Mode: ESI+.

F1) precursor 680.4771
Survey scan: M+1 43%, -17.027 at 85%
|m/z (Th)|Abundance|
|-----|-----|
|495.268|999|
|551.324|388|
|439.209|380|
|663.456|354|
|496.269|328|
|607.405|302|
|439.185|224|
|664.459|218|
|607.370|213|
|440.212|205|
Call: Composition C42H67NO4P+; not identified further. Another ion of the same compound would help confirm this. Eluted at 5.2 min. Collision energy 20.
Peak assignments: m/z 663.456 C42H64O4P+ (loss of NH3) | m/z 551.324 C34H48O4P+ (loss of C8H19N) | m/z 495.268 C30H40O4P+ (loss of C12H27N)

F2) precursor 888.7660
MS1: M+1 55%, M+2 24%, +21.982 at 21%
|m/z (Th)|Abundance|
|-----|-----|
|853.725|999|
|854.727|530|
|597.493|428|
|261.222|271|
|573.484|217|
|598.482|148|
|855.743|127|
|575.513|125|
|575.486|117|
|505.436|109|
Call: Composition C55H102NO7+; not identified further. Likely class: Glycerolipids. Eluted at 6.9 min. Collision energy 20.
Peak assignments: m/z 854.727 C54H96NO6+ (loss of CH6O) | m/z 853.725 C55H97O6+ (loss of H2O + NH3) | m/z 575.486 C33H67O7+ | m/z 573.484 C37H65O4+ | m/z 261.222 C18H29O+

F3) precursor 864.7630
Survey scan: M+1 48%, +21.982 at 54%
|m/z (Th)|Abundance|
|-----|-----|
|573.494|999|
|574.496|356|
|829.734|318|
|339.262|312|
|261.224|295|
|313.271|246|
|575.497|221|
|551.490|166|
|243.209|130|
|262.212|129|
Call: Composition C53H102NO7+; not identified further. Likely class: Glycerolipids. Eluted at 7.1 min. Collision energy 20.
Peak assignments: m/z 829.734 C53H97O6+ (loss of H2O + NH3) | m/z 313.271 C19H37O3+ | m/z 243.209 C18H27+

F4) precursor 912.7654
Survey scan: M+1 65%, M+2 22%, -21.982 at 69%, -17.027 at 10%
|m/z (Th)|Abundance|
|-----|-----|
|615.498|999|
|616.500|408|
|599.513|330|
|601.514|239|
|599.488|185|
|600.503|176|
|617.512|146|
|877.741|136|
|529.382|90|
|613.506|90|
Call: Composition C55H103NNaO7+; not identified further. Another ion of the same compound would help confirm this. Eluted at 7.2 min. Collision energy 20.
Peak assignments: m/z 601.514 C37H70NaO4+ | m/z 600.503 C38H66NO4+

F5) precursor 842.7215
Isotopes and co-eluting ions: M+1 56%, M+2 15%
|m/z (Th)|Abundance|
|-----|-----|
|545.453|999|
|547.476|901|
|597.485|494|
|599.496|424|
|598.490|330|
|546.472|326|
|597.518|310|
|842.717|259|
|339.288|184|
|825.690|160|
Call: Composition C53H96NO6+; not identified further. Likely class: Glycerolipids. Eluted at 7.8 min. Collision energy 20.
Peak assignments: m/z 842.717 precursor | m/z 825.690 C53H93O6+ (loss of NH3) | m/z 597.485 C39H65O4+ | m/z 547.476 C35H63O4+ | m/z 546.472 C31H64NO6+ | m/z 545.453 C35H61O4+ | m/z 339.288 C21H39O3+

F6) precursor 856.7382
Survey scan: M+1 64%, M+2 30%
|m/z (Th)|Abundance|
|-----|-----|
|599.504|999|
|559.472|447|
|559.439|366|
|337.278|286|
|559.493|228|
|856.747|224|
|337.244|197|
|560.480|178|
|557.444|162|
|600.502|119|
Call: Composition C54H98NO6+; not identified further. Likely class: Glycerolipids. Eluted at 8.0 min. Collision energy 20.
Peak assignments: m/z 856.747 precursor | m/z 600.502 C38H66NO4+ | m/z 599.504 C39H67O4+ | m/z 559.493 C33H67O6+ | m/z 559.472 C36H63O4+ | m/z 559.439 C35H59O5+

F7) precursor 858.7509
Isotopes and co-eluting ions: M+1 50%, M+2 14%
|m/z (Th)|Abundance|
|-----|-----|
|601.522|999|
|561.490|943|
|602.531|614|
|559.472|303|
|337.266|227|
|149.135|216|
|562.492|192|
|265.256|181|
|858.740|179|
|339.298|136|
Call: Composition C54H100NO6+; not identified further. Likely class: Glycerolipids. Eluted at 8.3 min. Collision energy 20.
Peak assignments: m/z 602.531 C35H72NO6+ | m/z 601.522 C39H69O4+ | m/z 561.490 C36H65O4+ | m/z 559.472 C36H63O4+

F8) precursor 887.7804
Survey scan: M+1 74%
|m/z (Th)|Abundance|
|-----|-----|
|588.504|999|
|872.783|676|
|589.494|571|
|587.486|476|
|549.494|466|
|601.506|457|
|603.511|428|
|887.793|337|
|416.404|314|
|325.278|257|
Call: Composition C55H103N2O6+; not identified further. Another ion of the same compound would help confirm this. Eluted at 8.4 min. Collision energy 20.
Peak assignments: m/z 603.511 C37H67N2O4+ | m/z 589.494 C36H65N2O4+ | m/z 588.504 C37H66NO4+

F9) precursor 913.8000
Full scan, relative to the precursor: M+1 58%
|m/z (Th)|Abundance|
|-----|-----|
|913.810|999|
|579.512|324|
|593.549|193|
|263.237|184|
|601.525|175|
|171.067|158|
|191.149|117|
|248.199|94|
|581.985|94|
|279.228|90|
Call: Composition C57H105N2O6+; not identified further. Another ion of the same compound would help confirm this. Eluted at 8.6 min. Collision energy 20.
Peak assignments: m/z 593.549 C38H73O4+ | m/z 279.228 C13H31N2O4+ | m/z 263.237 C18H31O+ | m/z 248.199 C16H26NO+

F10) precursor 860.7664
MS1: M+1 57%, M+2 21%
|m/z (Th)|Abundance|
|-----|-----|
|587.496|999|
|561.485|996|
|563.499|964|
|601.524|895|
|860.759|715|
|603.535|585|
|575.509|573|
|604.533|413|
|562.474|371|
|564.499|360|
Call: Formula only (level 4): ion C54H102NO6+; adduct uncertain. Eluted at 8.7 min. Collision energy 20.
Peak assignments: m/z 604.533 C38H70NO4+ | m/z 603.535 C39H71O4+ | m/z 601.524 C39H69O4+ | m/z 564.499 C35H66NO4+ | m/z 563.499 C36H67O4+ | m/z 561.485 C36H65O4+

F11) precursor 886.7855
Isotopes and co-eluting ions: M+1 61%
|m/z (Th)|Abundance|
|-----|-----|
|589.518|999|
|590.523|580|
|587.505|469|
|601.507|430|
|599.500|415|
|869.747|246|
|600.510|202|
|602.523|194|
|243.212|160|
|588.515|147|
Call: Composition C56H104NO6+; not identified further. Likely class: Glycerolipids. Eluted at 8.7 min. Collision energy 20.
Peak assignments: m/z 599.500 C39H67O4+ | m/z 589.518 C38H69O4+ | m/z 588.515 C34H70NO6+ | m/z 587.505 C38H67O4+ | m/z 243.212 C18H27+

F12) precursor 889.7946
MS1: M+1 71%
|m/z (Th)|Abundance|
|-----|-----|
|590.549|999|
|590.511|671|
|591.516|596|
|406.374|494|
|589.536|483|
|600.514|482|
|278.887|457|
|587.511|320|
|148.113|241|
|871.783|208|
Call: Composition C55H105N2O6+; not identified further. Another ion of the same compound would help confirm this. Eluted at 8.7 min. Collision energy 20.
Peak assignments: m/z 871.783 C55H103N2O5+ (loss of H2O) | m/z 590.549 C38H72NO3+ | m/z 590.511 C37H68NO4+ | m/z 589.536 C35H73O6+ | m/z 148.113 C10H14N+

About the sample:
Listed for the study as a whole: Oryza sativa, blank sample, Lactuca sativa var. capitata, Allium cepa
MS platform: Waters Xevo G2 Q-Tof
This injection: cultivar: Gohyakumangoku; organism: Oryza sativa; tissue: caryopsis
Title: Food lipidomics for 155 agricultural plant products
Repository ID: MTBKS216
